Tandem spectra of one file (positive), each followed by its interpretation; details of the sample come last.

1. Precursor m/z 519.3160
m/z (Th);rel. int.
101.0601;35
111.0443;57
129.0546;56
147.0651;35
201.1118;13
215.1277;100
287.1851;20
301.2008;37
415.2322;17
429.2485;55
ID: Likely formula C26H46O10 ([M+H]+, ion C26H47O10+). (p = 0.94). Observed at 565 s.
Fragment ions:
101.0601 C5H9O2+
111.0443 C6H7O2+
129.0546 C6H9O3+
147.0651 C6H11O4+
201.1118 C10H17O4+
215.1277 C11H19O4+
287.1851 C15H27O5+
301.2008 C16H29O5+
415.2322 C21H35O8+
429.2485 C22H37O8+

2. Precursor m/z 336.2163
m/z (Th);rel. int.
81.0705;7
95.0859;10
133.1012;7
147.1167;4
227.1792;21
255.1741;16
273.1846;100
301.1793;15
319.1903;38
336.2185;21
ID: Likely formula C19H26O4 ([M+NH4]+, ion C19H30NO4+). (p = 0.99). Observed at 565 s.
Fragment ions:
81.0705 C6H9+
95.0859 C7H11+
133.1012 C10H13+
147.1167 C11H15+
227.1792 C17H23+
255.1741 C18H23O+
273.1846 C18H25O2+
301.1793 C19H25O3+
319.1903 C19H27O4+
336.2185 precursor

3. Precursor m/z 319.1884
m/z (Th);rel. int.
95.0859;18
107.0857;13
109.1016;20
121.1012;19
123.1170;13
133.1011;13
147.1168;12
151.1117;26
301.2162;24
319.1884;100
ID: Composition C17H28NaO4+; not identified further. Another ion of the same compound would help confirm this. (p = 0.93). Observed at 566 s.
Fragment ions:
95.0859 C7H11+
107.0857 C8H11+
109.1016 C8H13+
121.1012 C9H13+
123.1170 C9H15+
133.1011 C10H13+
147.1168 C11H15+
151.1117 C10H15O+
319.1884 precursor

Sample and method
Source given for the study: environmental samples
MS platform: Q Exactive
Sample metadata: material: seawater dissolved organic matter; depth (m): 10; setting: reef; method: C18 reverse phase, Q Exactive; extract: solid phase extraction (PPL), methanol elution
Data set: DOM samples from Aruba 2019
